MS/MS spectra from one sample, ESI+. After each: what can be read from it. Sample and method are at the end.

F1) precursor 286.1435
84.9601, 5 / 97.0287, 12 / 107.0493, 100 [C7H7O+ hydroxybenzyl] / 108.0526, 8 / 121.0647, 5 [C8H9O+] / 137.0595, 15 [C8H9O2+] / 143.0489, 19 [C10H7O+] / 145.0645, 12 [C10H9O+] / 175.0749, 16 [C11H11O2+] / 178.0857, 8 [C10H12NO2+] / 209.0960, 5 [C15H13O+ (loss of C2H7NO2)] / 221.0860, 5 / 237.0904, 14 [C16H13O2+ (loss of CH7NO)] / 253.1126, 5 / 269.1165, 64 / 270.1199, 13 / 286.1430, 44 [C17H20NO3+ (precursor)]
Result: Putatively Coclaurine (C17H19NO3, [M+H]+): COc1cc2c(cc1O)C(Cc1ccc(O)cc1)NCC2 A positional isomer or stereoisomer could give the same spectrum. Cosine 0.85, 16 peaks. Retention time: 2.0 min.

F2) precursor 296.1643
214.9170, 7 / 232.9277, 7 / 234.1034, 13 [C17H14O+•] / 250.0982, 36 [C17H14O2+•] / 251.1016, 8 / 265.1216, 100 [C18H17O2+ (loss of CH5N)] / 266.1250, 22 / 296.1640, 7 [C19H22NO2+ (precursor)]
Result: The ion is C19H22NO2+. Retention time: 2.2 min.

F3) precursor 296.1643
234.1035, 13 [C17H14O+•] / 236.0823, 4 / 250.0982, 36 [C17H14O2+•] / 251.1019, 8 / 265.1216, 100 [C18H17O2+ (loss of CH5N)] / 266.1251, 23 / 296.1641, 7 [C19H22NO2+ (precursor)]
Result: The ion is C19H22NO2+. Likely class: Aporphines. Retention time: 2.0 min.

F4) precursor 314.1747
107.0493, 92 [C7H7O+] / 108.0527, 7 / 121.0648, 8 [C8H9O+] / 145.0645, 15 [C10H9O+] / 151.0751, 25 [C9H11O2+] / 165.0908, 5 [C10H13O2+] / 177.0912, 6 [C11H13O2+] / 189.0906, 31 [C12H13O2+] / 252.1141, 11 [C17H16O2+•] / 265.1216, 11 [C18H17O2+ (loss of CH7NO)] / 268.1090, 7 / 271.1322, 13 [C17H19O3+ (loss of C2H5N)] / 283.1323, 100 [C18H19O3+ (loss of CH5N)] / 284.1353, 23 / 298.1067, 10 / 299.1145, 56 / 300.1179, 11 / 314.1743, 100 [C19H24NO3+ (precursor)]
Result: The ion is C19H24NO3+. Retention time: 2.0 min.

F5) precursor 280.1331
191.0850, 4 [C15H11+ (loss of C3H7NO2)] / 216.9500, 4 / 219.0800, 27 [C16H11O+ (loss of C2H7NO)] / 249.0904, 100 [C17H13O2+ (loss of CH5N)] / 250.0939, 21 / 251.1061, 18 [C17H15O2+ (loss of CH3N)] / 280.1325, 10 [C18H18NO2+ (precursor)]
Result: The ion is C18H18NO2+. Retention time: 2.0 min.

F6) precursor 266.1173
86.0604, 4 [C4H8NO+] / 97.0287, 5 [C5H5O2+] / 104.1073, 5 / 116.0706, 5 [C5H10NO2+] / 136.0616, 4 / 182.0810, 5 / 191.0853, 6 [C15H11+ (loss of C2H5NO2)] / 200.9728, 4 / 218.9832, 27 / 219.0800, 27 [C16H11O+ (loss of CH5NO)] / 219.9844, 10 / 220.9808, 13 / 230.1018, 10 / 234.1033, 6 / 248.1123, 28 / 249.0905, 100 [C17H13O2+ (loss of NH3)] / 250.0950, 31 / 251.1058, 13
Result: The ion is C17H16NO2+. Retention time: 2.0 min.

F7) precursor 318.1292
80.9482, 58 / 81.0338, 15 [C5H5O+] / 84.9601, 17 / 90.9768, 26 / 95.0606, 27 [C5H7N2+] / 107.9669, 15 / 110.0714, 18 [C5H8N3+] / 120.9870, 15 / 156.0768, 29 [C6H10N3O2+] / 164.9200, 50 / 180.8944, 23 / 190.0971, 100 [C10H12N3O+] / 202.0964, 15 / 220.1074, 23 [C11H14N3O2+ (loss of CH6O5)] / 238.1184, 50 [C11H16N3O3+ (loss of CH4O4)] / 256.2623, 13 / 277.1290, 13 / 316.1437, 16
Result: Ion C12H20N3O7+, likely [M+H]+ of C12H19N3O7; structure open. Likely class: Carboxylic acids and derivatives. Retention time: 2.3 min.
Candidates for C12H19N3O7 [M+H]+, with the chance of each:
- 10% N-(1-Deoxy-1-fructosyl)histidine, O=C(O)C(Cc1c[nH]cn1)NCC1(O)OC(CO)C(O)C1O
- 5% <small>D</small>-Fructose-<small>L</small>-histidine, O=C(O)C(Cc1cnc[nH]1)NCC(=O)C(O)C(O)C(O)CO
- 85% something else

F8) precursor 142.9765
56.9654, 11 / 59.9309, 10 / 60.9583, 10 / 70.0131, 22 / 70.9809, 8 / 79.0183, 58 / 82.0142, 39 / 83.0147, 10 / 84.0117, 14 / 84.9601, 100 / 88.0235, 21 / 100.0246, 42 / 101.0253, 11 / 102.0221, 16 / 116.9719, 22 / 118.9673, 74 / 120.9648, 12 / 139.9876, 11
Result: Not annotated. Retention time: 2.5 min.

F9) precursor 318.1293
80.9483, 18 / 81.0340, 17 [C5H5O+] / 84.9600, 20 / 95.0607, 28 [C5H7N2+] / 110.0713, 15 [C5H8N3+] / 156.0766, 28 [C6H10N3O2+] / 164.9204, 40 / 180.8943, 16 / 190.0972, 100 [C10H12N3O+] / 191.1001, 15 / 220.1080, 19 [C11H14N3O2+ (loss of CH6O5)] / 231.9951, 12 / 238.1180, 46 [C11H16N3O3+ (loss of CH4O4)] / 252.9995, 12 / 256.1288, 12 [C11H18N3O4+ (loss of CH2O3)] / 256.2625, 15 / 277.1280, 14 / 316.1447, 19
Result: Ion C12H20N3O7+, likely [M+H]+ of C12H19N3O7; structure open. Likely class: Carboxylic acids and derivatives. Retention time: 2.2 min.
Candidates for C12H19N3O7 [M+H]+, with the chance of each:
- 10% N-(1-Deoxy-1-fructosyl)histidine, O=C(O)C(Cc1c[nH]cn1)NCC1(O)OC(CO)C(O)C1O
- 5% <small>D</small>-Fructose-<small>L</small>-histidine, O=C(O)C(Cc1cnc[nH]1)NCC(=O)C(O)C(O)C(O)CO
- 85% something else

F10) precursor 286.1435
107.0493, 100 [C7H7O+ hydroxybenzyl] / 108.0526, 8 / 121.0649, 4 [C8H9O+] / 137.0595, 16 [C8H9O2+] / 143.0489, 19 [C10H7O+] / 145.0646, 11 [C10H9O+] / 175.0750, 15 [C11H11O2+] / 178.0860, 8 [C10H12NO2+] / 209.0960, 4 [C15H13O+ (loss of C2H7NO2)] / 221.0865, 4 / 237.0906, 14 [C16H13O2+ (loss of CH7NO)] / 253.1125, 6 / 269.1165, 62 / 270.1200, 13 / 286.1431, 37 [C17H20NO3+ (precursor)]
Result: Neutral formula C17H19NO3 ([M+H]+); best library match Coclaurine, SMILES COc1cc2c(cc1O)C(Cc1ccc(O)cc1)NCC2. Isomers are not excluded. Retention time: 1.8 min.

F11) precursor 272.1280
84.9601, 13 / 90.9770, 24 / 107.0493, 100 [C7H7O+] / 108.0526, 8 / 123.0440, 16 [C7H7O2+] / 143.0490, 6 [C10H7O+] / 145.0646, 11 [C10H9O+] / 161.0594, 40 [C10H9O2+] / 206.9280, 12 / 216.9500, 9 / 224.9354, 13 / 226.9306, 9 / 232.9275, 13 / 234.9610, 7 / 255.1010, 93 [C16H15O3+ (loss of NH3)] / 256.1044, 19 / 270.3149, 19 / 272.1275, 70 [C16H18NO3+ (precursor)]
Result: The ion is C16H18NO3+. Retention time: 2.1 min.

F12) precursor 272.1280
84.9601, 20 / 90.9770, 49 / 107.0493, 100 [C7H7O+] / 108.0526, 9 / 123.0441, 16 [C7H7O2+] / 145.0645, 12 [C10H9O+] / 161.0594, 36 [C10H9O2+] / 206.9284, 11 / 214.9171, 14 / 216.9502, 17 / 224.9359, 11 / 232.9277, 35 / 234.9605, 11 / 250.9381, 16 / 255.1009, 92 [C16H15O3+ (loss of NH3)] / 256.1044, 18 / 270.3149, 31 / 272.1275, 68 [C16H18NO3+ (precursor)]
Result: The ion is C16H18NO3+. Retention time: 2.3 min.

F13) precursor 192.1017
162.0548, 2 [C9H8NO2+ (loss of C2H6)] / 174.0543, 1 / 177.0780, 10 [C10H11NO2+•] / 178.0808, 1 / 189.0699, 1 / 190.0774, 1 / 192.1016, 100 [C11H14NO2+ (precursor)]
Result: The ion is C11H14NO2+. Retention time: 1.6 min.

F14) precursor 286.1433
107.0493, 100 [C7H7O+ hydroxybenzyl] / 108.0526, 7 / 137.0596, 15 [C8H9O2+] / 143.0489, 19 [C10H7O+] / 145.0645, 11 [C10H9O+] / 175.0751, 17 [C11H11O2+] / 178.0861, 6 [C10H12NO2+] / 209.0958, 5 [C15H13O+ (loss of C2H7NO2)] / 237.0904, 14 [C16H13O2+ (loss of CH7NO)] / 269.1165, 62 / 270.1197, 13 / 286.1431, 39 [C17H20NO3+ (precursor)]
Result: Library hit: Coclaurine; C17H19NO3; [M+H]+; COc1cc2c(cc1O)C(Cc1ccc(O)cc1)NCC2. No standard was run, so an isomer is possible. (Organoheterocyclic compounds > Isoquinolines and derivatives). Retention time: 1.7 min.

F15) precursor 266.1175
191.0849, 6 [C15H11+ (loss of C2H5NO2)] / 219.0799, 25 [C16H11O+ (loss of CH5NO)] / 234.1033, 9 / 248.1123, 10 / 249.0904, 100 [C17H13O2+ (loss of NH3)] / 250.0952, 30 / 251.1052, 14
Result: The ion is C17H16NO2+. Likely class: Aporphines. Retention time: 1.9 min.

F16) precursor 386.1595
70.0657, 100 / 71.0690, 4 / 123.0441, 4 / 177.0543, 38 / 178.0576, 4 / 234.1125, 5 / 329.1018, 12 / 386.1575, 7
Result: No annotation. Retention time: 1.9 min.

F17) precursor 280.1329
219.0799, 27 [C16H11O+ (loss of C2H7NO)] / 249.0903, 100 [C17H13O2+ (loss of CH5N)] / 250.0938, 21 / 251.1060, 24 [C17H15O2+ (loss of CH3N)] / 280.1325, 17 [C18H18NO2+ (precursor)]
Result: The ion is C18H18NO2+. Likely class: Aporphines. Retention time: 1.8 min.

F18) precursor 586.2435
80.9483, 11 / 102.0917, 11 [C5H12NO+] / 123.0440, 45 [C7H7O2+] / 147.0438, 16 [C9H7O2+] / 165.0536, 9 / 202.1079, 8 [C9H16NO4+] / 256.1320, 8 / 303.0486, 9 / 380.9891, 15 / 388.1317, 11 [C24H20O5+•] / 389.1378, 10 [C24H21O5+] / 391.1530, 29 / 398.9995, 10 / 403.1534, 100 [C25H23O5+] / 404.1563, 31 / 434.1940, 48 [C23H30O8+•] / 435.1974, 17 / 555.1970, 11
Result: Ion C34H36NO8+, likely [M+H]+ of C34H35NO8; structure open. Retention time: 2.1 min.

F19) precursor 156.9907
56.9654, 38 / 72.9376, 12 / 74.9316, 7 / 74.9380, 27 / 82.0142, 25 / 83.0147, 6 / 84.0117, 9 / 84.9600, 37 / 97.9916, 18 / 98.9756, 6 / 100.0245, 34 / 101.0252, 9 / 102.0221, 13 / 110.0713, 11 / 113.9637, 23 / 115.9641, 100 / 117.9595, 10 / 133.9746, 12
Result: Not annotated. Retention time: 2.3 min.

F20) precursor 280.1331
80.9483, 13 / 82.9452, 6 / 216.9501, 10 / 219.0800, 27 [C16H11O+ (loss of C2H7NO)] / 234.9608, 7 / 249.0904, 100 [C17H13O2+ (loss of CH5N)] / 250.0938, 21 / 251.1060, 26 [C17H15O2+ (loss of CH3N)] / 280.1326, 18 [C18H18NO2+ (precursor)]
Result: The ion is C18H18NO2+. Likely class: Aporphines. Retention time: 2.4 min.

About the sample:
Sample origin: Nelumbo nucifera
Acquired on: Q Exactive
Study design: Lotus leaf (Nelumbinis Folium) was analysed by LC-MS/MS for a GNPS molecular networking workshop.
Material: leaf
Method: Q Exactive
Project: Workshop molecular network
